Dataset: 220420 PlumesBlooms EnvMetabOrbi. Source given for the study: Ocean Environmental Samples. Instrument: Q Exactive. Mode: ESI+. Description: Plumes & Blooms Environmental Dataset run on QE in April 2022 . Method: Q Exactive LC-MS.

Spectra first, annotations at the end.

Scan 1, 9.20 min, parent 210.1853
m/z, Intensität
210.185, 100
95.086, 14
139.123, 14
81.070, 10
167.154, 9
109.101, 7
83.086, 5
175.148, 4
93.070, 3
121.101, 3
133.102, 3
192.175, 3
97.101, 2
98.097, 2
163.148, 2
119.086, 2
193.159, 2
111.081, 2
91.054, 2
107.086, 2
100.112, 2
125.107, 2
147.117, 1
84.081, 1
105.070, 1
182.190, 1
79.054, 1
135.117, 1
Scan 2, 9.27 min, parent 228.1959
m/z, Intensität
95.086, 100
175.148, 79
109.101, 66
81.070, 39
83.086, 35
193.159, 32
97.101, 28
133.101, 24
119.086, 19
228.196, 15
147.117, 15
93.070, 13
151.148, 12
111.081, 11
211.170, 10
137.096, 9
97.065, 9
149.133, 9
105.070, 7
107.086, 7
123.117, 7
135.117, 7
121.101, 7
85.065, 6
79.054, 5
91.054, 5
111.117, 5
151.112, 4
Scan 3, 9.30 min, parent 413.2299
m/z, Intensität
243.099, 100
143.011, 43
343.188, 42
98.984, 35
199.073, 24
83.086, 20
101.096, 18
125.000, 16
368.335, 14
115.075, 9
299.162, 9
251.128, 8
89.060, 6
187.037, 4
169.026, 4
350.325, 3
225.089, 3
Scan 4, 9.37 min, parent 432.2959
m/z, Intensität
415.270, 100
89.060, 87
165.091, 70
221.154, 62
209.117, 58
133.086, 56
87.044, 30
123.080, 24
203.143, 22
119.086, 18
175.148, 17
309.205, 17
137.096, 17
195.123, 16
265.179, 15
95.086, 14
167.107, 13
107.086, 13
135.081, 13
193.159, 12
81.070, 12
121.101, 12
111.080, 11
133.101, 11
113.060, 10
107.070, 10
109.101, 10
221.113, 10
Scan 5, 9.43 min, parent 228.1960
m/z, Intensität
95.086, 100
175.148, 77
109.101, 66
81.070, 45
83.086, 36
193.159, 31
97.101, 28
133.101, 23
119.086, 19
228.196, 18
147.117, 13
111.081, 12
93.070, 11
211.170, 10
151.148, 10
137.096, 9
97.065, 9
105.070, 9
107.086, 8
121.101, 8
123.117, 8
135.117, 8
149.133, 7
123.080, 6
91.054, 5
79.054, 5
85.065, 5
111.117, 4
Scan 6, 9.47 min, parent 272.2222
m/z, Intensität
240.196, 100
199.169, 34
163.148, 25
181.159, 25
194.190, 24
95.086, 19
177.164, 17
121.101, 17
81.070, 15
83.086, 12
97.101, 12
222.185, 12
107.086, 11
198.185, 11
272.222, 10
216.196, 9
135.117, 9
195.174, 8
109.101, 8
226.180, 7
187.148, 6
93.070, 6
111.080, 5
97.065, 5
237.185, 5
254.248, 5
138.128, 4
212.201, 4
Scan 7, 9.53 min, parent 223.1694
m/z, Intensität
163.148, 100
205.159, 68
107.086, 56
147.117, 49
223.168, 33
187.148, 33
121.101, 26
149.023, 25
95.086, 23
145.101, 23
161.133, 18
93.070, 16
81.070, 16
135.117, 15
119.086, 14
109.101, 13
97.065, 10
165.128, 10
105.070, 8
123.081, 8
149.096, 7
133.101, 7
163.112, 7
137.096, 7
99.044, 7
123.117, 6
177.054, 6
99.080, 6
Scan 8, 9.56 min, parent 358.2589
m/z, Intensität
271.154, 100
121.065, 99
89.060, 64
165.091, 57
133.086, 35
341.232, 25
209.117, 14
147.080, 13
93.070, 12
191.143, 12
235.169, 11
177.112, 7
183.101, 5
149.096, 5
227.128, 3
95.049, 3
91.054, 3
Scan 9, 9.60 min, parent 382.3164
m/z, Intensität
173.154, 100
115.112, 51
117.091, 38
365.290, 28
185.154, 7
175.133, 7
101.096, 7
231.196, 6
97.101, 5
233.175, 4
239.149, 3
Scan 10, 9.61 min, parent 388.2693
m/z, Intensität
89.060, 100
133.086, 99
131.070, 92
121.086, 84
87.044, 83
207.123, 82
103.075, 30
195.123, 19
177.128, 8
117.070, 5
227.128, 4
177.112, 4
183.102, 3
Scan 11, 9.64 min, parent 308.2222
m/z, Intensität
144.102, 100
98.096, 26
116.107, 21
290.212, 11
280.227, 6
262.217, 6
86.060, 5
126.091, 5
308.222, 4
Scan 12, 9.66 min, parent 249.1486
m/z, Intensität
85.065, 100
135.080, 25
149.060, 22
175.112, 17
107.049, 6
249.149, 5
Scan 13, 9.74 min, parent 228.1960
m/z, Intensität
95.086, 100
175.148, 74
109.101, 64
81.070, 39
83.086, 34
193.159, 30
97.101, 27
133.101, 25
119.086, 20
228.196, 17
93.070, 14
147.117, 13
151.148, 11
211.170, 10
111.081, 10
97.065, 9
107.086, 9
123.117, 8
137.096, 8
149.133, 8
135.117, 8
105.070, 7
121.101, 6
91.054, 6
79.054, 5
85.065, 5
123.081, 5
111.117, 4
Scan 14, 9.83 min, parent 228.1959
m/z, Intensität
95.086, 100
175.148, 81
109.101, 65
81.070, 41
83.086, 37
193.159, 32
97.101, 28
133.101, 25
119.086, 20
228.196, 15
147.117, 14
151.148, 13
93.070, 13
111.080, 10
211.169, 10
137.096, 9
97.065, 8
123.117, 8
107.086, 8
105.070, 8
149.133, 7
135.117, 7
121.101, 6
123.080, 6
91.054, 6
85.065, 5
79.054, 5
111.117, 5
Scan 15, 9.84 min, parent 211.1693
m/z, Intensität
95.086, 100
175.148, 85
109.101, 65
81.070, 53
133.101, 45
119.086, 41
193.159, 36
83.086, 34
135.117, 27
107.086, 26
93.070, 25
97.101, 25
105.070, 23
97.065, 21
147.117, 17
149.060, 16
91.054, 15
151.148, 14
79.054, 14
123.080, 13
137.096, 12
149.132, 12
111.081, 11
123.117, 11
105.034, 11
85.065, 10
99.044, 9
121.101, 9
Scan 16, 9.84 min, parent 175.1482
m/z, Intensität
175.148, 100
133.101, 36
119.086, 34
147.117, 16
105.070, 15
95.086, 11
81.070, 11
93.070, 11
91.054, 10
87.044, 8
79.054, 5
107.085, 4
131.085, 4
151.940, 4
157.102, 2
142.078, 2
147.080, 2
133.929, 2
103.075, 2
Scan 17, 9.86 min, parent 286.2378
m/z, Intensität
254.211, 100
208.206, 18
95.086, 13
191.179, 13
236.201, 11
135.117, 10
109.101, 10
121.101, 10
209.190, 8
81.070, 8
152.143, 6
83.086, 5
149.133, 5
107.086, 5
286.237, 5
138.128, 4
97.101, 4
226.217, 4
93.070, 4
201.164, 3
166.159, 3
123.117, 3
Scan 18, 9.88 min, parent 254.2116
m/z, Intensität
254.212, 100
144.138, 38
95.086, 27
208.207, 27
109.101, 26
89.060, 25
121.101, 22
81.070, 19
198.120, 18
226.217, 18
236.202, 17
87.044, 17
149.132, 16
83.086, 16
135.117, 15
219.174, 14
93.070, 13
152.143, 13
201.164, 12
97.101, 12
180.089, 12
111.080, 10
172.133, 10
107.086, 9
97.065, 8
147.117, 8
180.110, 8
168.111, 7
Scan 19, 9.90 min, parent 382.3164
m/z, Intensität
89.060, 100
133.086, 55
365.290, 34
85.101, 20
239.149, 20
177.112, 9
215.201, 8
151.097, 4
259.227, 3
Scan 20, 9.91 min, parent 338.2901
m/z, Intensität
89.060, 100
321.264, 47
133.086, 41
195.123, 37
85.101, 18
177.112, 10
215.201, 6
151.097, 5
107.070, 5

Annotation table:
1 (210.1853): The ion is C13H24NO+.
Annotated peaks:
  210.185 = C13H24NO+ precursor
  193.159 = C13H21O+ loss of NH3
  192.175 = C13H22N+ loss of H2O
  182.190 = C12H24N+ loss of CO
  175.148 = C13H19+ loss of H2O + NH3
  163.148 = C12H19+ loss of CH5NO
  147.117 = C11H15+ loss of C2H9NO
  135.117 = C10H15+ loss of C3H9NO
  121.101 = C9H13+ loss of C4H11NO
  111.081 = C7H11O+ loss of C6H13N
  109.101 = C8H13+
  107.086 = C8H11+
  105.070 = C8H9+
  100.112 = C6H14N+
  98.097 = C6H12N+
  97.101 = C7H13+
  95.086 = C7H11+
  93.070 = C7H9+
  91.054 = C7H7+
  84.081 = C5H10N+
  83.086 = C6H11+
  81.070 = C6H9+
  79.054 = C6H7+
2 (228.1959): The ion is C13H26NO2+.
Annotated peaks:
  228.196 = C13H26NO2+ precursor
  211.170 = C13H23O2+ loss of NH3
  193.159 = C13H21O+ loss of H2O + NH3
  175.148 = C13H19+ loss of 2 H2O + NH3
  151.148 = C11H19+ loss of C2H7NO2
  151.112 = C10H15O+ loss of C3H11NO
  149.133 = C11H17+ loss of C2H9NO2
  147.117 = C11H15+ loss of C2H11NO2
  135.117 = C10H15+ loss of C3H11NO2
  123.117 = C9H15+
  121.101 = C9H13+
  119.086 = C9H11+
  111.117 = C8H15+
  111.081 = C7H11O+
  109.101 = C8H13+
  107.086 = C8H11+
  105.070 = C8H9+
  97.101 = C7H13+
  97.065 = C6H9O+
  95.086 = C7H11+
  93.070 = C7H9+
  91.054 = C7H7+
  85.065 = C5H9O+
  83.086 = C6H11+
  81.070 = C6H9+
  79.054 = C6H7+
3 (413.2299): Likely formula C18H37O8P ([M+H]+, ion C18H38O8P+). Likely class: Organic phosphoric acids and derivatives.
Annotated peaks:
  343.188 = C14H32O7P+ loss of C4H6O
  299.162 = C12H28O6P+
  243.099 = C8H20O6P+
  199.073 = C6H16O5P+
  187.037 = C4H12O6P+
  169.026 = C4H10O5P+
  143.011 = C2H8O5P+
  125.000 = C2H6O4P+
  115.075 = C6H11O2+
  101.096 = C6H13O+
  98.984 = H4O4P+
  89.060 = C4H9O2+
  83.086 = C6H11+
4 (432.2959): Best ion formula, uncertain: C22H42NO7+.
Annotated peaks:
  415.270 = C22H39O7+ loss of NH3
  221.154 = C14H21O2+
  209.117 = C12H17O3+
  203.143 = C14H19O+
  195.123 = C8H19O5+
  193.159 = C13H21O+
  175.148 = C13H19+
  167.107 = C10H15O2+
  165.091 = C10H13O2+
  137.096 = C9H13O+
  135.081 = C9H11O+
  123.080 = C8H11O+
  121.101 = C9H13+
  119.086 = C9H11+
  113.060 = C6H9O2+
  111.080 = C7H11O+
  109.101 = C8H13+
  107.086 = C8H11+
  107.070 = C4H11O3+
  95.086 = C7H11+
  89.060 = C4H9O2+
  87.044 = C4H7O2+
  81.070 = C6H9+
5 (228.1960): The ion is C13H26NO2+.
Annotated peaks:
  228.196 = C13H26NO2+ precursor
  211.170 = C13H23O2+ loss of NH3
  193.159 = C13H21O+ loss of H2O + NH3
  175.148 = C13H19+ loss of 2 H2O + NH3
  151.148 = C11H19+ loss of C2H7NO2
  149.133 = C11H17+ loss of C2H9NO2
  147.117 = C11H15+ loss of C2H11NO2
  135.117 = C10H15+ loss of C3H11NO2
  123.117 = C9H15+
  123.080 = C8H11O+
  121.101 = C9H13+
  119.086 = C9H11+
  111.117 = C8H15+
  111.081 = C7H11O+
  109.101 = C8H13+
  107.086 = C8H11+
  105.070 = C8H9+
  97.101 = C7H13+
  97.065 = C6H9O+
  95.086 = C7H11+
  93.070 = C7H9+
  91.054 = C7H7+
  85.065 = C5H9O+
  83.086 = C6H11+
  81.070 = C6H9+
  79.054 = C6H7+
6 (272.2222): The ion is C15H30NO3+.
Annotated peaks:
  272.222 = C15H30NO3+ precursor
  240.196 = C14H26NO2+ loss of CH4O
  237.185 = C15H25O2+ loss of H2O + NH3
  226.180 = C13H24NO2+ loss of C2H6O
  222.185 = C14H24NO+ loss of CH6O2
  216.196 = C12H26NO2+ loss of C3H4O
  212.201 = C13H26NO+ loss of C2H4O2
  199.169 = C12H23O2+ loss of C3H7NO
  198.185 = C12H24NO+ loss of C3H6O2
  195.174 = C13H23O+ loss of C2H7NO2
  194.190 = C13H24N+ loss of C2H6O3
  187.148 = C14H19+ loss of CH11NO3
  181.159 = C12H21O+ loss of C3H9NO2
  177.164 = C13H21+ loss of C2H9NO3
  163.148 = C12H19+
  138.128 = C9H16N+
  135.117 = C10H15+
  121.101 = C9H13+
  111.080 = C7H11O+
  109.101 = C8H13+
  107.086 = C8H11+
  97.101 = C7H13+
  97.065 = C6H9O+
  95.086 = C7H11+
  93.070 = C7H9+
  83.086 = C6H11+
  81.070 = C6H9+
7 (223.1694): The ion is C14H23O2+.
Annotated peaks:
  223.168 = C14H23O2+ precursor
  205.159 = C14H21O+ loss of H2O
  187.148 = C14H19+ loss of 2 H2O
  165.128 = C11H17O+ loss of C3H6O
  163.148 = C12H19+ loss of C2H4O2
  163.112 = C11H15O+ loss of C3H8O
  161.133 = C12H17+ loss of C2H6O2
  149.096 = C10H13O+ loss of C4H10O
  147.117 = C11H15+ loss of C3H8O2
  145.101 = C11H13+ loss of C3H10O2
  137.096 = C9H13O+ loss of C5H10O
  135.117 = C10H15+ loss of C4H8O2
  123.117 = C9H15+
  123.081 = C8H11O+
  121.101 = C9H13+
  119.086 = C9H11+
  109.101 = C8H13+
  107.086 = C8H11+
  105.070 = C8H9+
  99.080 = C6H11O+
  99.044 = C5H7O2+
  97.065 = C6H9O+
  95.086 = C7H11+
  93.070 = C7H9+
  81.070 = C6H9+
8 (358.2589): The ion is C19H36NO5+.
Annotated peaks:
  341.232 = C19H33O5+ loss of NH3
  271.154 = C14H23O5+ loss of C5H13N
  191.143 = C13H19O+
  183.101 = C10H15O3+
  165.091 = C10H13O2+
  149.096 = C10H13O+
  147.080 = C10H11O+
  121.065 = C8H9O+
  93.070 = C7H9+
9 (382.3164): Likely formula C19H40O6 ([M+NH4]+, ion C19H44NO6+). Likely class: Organooxygen compounds.
Possible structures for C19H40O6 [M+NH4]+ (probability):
  5,8,11,14-tetramethyl-4,7,10,13,16-pentaoxaicosan-2-ol, CCCCOCC(C)OCC(C)OCC(C)OCC(C)OCC(C)O 47%
  CCCCOC(C)COC(C)COC(C)COC(C)COC(C)CO 11%
  CC(C)COC(C)COC(C)COC(C)COC(C)COC(C)CO 9%
  not listed 33%
Annotated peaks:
  365.290 = C19H41O6+ loss of NH3
  185.154 = C11H21O2+
  175.133 = C9H19O3+
  173.154 = C10H21O2+
  117.091 = C6H13O2+
  115.112 = C7H15O+
  101.096 = C6H13O+
  97.101 = C7H13+
10 (388.2693): Best ion formula, uncertain: C20H38NO6+.
Annotated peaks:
  227.128 = C12H19O4+
  207.123 = C9H19O5+
  195.123 = C8H19O5+
  177.128 = C12H17O+
  177.112 = C8H17O4+
  131.070 = C6H11O3+
  121.086 = C5H13O3+
  117.070 = C9H9+
  103.075 = C5H11O2+
  89.060 = C4H9O2+
  87.044 = C4H7O2+
11 (308.2222): The ion is C18H30NO3+.
Annotated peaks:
  308.222 = C18H30NO3+ precursor
  290.212 = C18H28NO2+ loss of H2O
  280.227 = C17H30NO2+ loss of CO
  262.217 = C17H28NO+ loss of CH2O2
  144.102 = C7H14NO2+
  126.091 = C7H12NO+
  116.107 = C6H14NO+
  98.096 = C6H12N+
  86.060 = C4H8NO+
12 (249.1486): The ion is C15H21O3+.
Annotated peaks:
  249.149 = C15H21O3+ precursor
  175.112 = C12H15O+ loss of C3H6O2
  149.060 = C9H9O2+
  135.080 = C9H11O+
  107.049 = C7H7O+
  85.065 = C5H9O+
13 (228.1960): The ion is C13H26NO2+. Likely class: Fatty Acyls.
Annotated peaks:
  228.196 = C13H26NO2+ precursor
  211.170 = C13H23O2+ loss of NH3
  193.159 = C13H21O+ loss of H2O + NH3
  175.148 = C13H19+ loss of 2 H2O + NH3
  151.148 = C11H19+ loss of C2H7NO2
  149.133 = C11H17+ loss of C2H9NO2
  147.117 = C11H15+ loss of C2H11NO2
  135.117 = C10H15+ loss of C3H11NO2
  123.117 = C9H15+
  123.081 = C8H11O+
  121.101 = C9H13+
  119.086 = C9H11+
  111.117 = C8H15+
  111.081 = C7H11O+
  109.101 = C8H13+
  107.086 = C8H11+
  105.070 = C8H9+
  97.101 = C7H13+
  97.065 = C6H9O+
  95.086 = C7H11+
  93.070 = C7H9+
  91.054 = C7H7+
  85.065 = C5H9O+
  83.086 = C6H11+
  81.070 = C6H9+
  79.054 = C6H7+
14 (228.1959): The ion is C13H26NO2+.
Annotated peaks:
  228.196 = C13H26NO2+ precursor
  211.169 = C13H23O2+ loss of NH3
  193.159 = C13H21O+ loss of H2O + NH3
  175.148 = C13H19+ loss of 2 H2O + NH3
  151.148 = C11H19+ loss of C2H7NO2
  149.133 = C11H17+ loss of C2H9NO2
  147.117 = C11H15+ loss of C2H11NO2
  135.117 = C10H15+ loss of C3H11NO2
  123.117 = C9H15+
  123.080 = C8H11O+
  121.101 = C9H13+
  119.086 = C9H11+
  111.117 = C8H15+
  111.080 = C7H11O+
  109.101 = C8H13+
  107.086 = C8H11+
  105.070 = C8H9+
  97.101 = C7H13+
  97.065 = C6H9O+
  95.086 = C7H11+
  93.070 = C7H9+
  91.054 = C7H7+
  85.065 = C5H9O+
  83.086 = C6H11+
  81.070 = C6H9+
  79.054 = C6H7+
15 (211.1693): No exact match. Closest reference: 3-hydroxylauric acid, CCCCCCCCCC(O)CC(=O)O ([M+H-H2O]+ 199.1693), shifted by +12.0000 (+C). Ion formula C13H23O2+. The formula is firmer than the structure.
Annotated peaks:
  193.159 = C13H21O+ loss of H2O
  175.148 = C13H19+ loss of 2 H2O
  151.148 = C11H19+ loss of C2H4O2
  149.132 = C11H17+ loss of C2H6O2
  147.117 = C11H15+ loss of C2H8O2
  137.096 = C9H13O+ loss of C4H10O
  135.117 = C10H15+ loss of C3H8O2
  123.117 = C9H15+ loss of C4H8O2
  123.080 = C8H11O+ loss of C5H12O
  121.101 = C9H13+ loss of C4H10O2
  111.081 = C7H11O+
  109.101 = C8H13+
  107.086 = C8H11+
  105.070 = C8H9+
  99.044 = C5H7O2+
  97.101 = C7H13+
  97.065 = C6H9O+
  95.086 = C7H11+
  93.070 = C7H9+
  91.054 = C7H7+
  85.065 = C5H9O+
  83.086 = C6H11+
  81.070 = C6H9+
  79.054 = C6H7+
16 (175.1482): The ion is C13H19+. May be an in-source fragment of 14.
Annotated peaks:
  175.148 = C13H19+ precursor
  147.117 = C11H15+ loss of C2H4
  131.085 = C10H11+ loss of C3H8
  119.086 = C9H11+ loss of C4H8
  107.085 = C8H11+ loss of C5H8
  105.070 = C8H9+ loss of C5H10
  95.086 = C7H11+ loss of C6H8
  93.070 = C7H9+ loss of C6H10
  91.054 = C7H7+ loss of C6H12
  81.070 = C6H9+ loss of C7H10
  79.054 = C6H7+ loss of C7H12
17 (286.2378): The ion is C16H32NO3+.
Annotated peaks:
  286.237 = C16H32NO3+ precursor
  254.211 = C15H28NO2+ loss of CH4O
  236.201 = C15H26NO+ loss of CH6O2
  209.190 = C14H25O+ loss of C2H7NO2
  208.206 = C14H26N+ loss of C2H6O3
  191.179 = C14H23+ loss of C2H9NO3
  152.143 = C10H18N+
  149.133 = C11H17+
  138.128 = C9H16N+
  135.117 = C10H15+
  121.101 = C9H13+
  109.101 = C8H13+
  107.086 = C8H11+
  97.101 = C7H13+
  95.086 = C7H11+
  83.086 = C6H11+
  81.070 = C6H9+
18 (254.2116): The ion is C15H28NO2+.
Annotated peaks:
  254.212 = C15H28NO2+ precursor
  236.202 = C15H26NO+ loss of H2O
  226.217 = C14H28NO+ loss of CO
  219.174 = C15H23O+ loss of H2O + NH3
  208.207 = C14H26N+ loss of CH2O2
  201.164 = C15H21+ loss of 2 H2O + NH3
  172.133 = C9H18NO2+ loss of C6H10
  152.143 = C10H18N+
  149.132 = C11H17+
  144.138 = C8H18NO+
  135.117 = C10H15+
  121.101 = C9H13+
  111.080 = C7H11O+
  109.101 = C8H13+
  107.086 = C8H11+
  97.101 = C7H13+
  97.065 = C6H9O+
  95.086 = C7H11+
  93.070 = C7H9+
  87.044 = C4H7O2+
  83.086 = C6H11+
  81.070 = C6H9+
19 (382.3164): Likely formula C19H40O6 ([M+NH4]+, ion C19H44NO6+). Likely class: Organooxygen compounds.
Possible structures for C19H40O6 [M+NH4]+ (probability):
  3,6,9,12,15-Pentaoxatetracosan-1-ol, CCCCCCCCCOCCOCCOCCOCCOCCO 30%
  CC(C)CCCCCCOCCOCCOCCOCCOCCO 5%
  CCCCCC(C)CCOCCOCCOCCOCCOCCO 3%
  not listed 62%
Annotated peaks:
  365.290 = C19H41O6+ loss of NH3
  239.149 = C10H23O6+
  177.112 = C8H17O4+
  89.060 = C4H9O2+
  85.101 = C6H13+
20 (338.2901): Likely formula C17H36O5 ([M+NH4]+, ion C17H40NO5+).
Possible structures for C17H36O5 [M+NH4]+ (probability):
  2-[2-[2-(2-nonoxyethoxy)ethoxy]ethoxy]ethanol, CCCCCCCCCOCCOCCOCCOCCO 34%
  2-[2-[2-[2-(7-methyloctoxy)ethoxy]ethoxy]ethoxy]ethanol, CC(C)CCCCCCOCCOCCOCCOCCO 6%
  not listed 60%
Annotated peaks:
  321.264 = C17H37O5+ loss of NH3
  195.123 = C8H19O5+
  151.097 = C6H15O4+
  107.070 = C4H11O3+
  85.101 = C6H13+
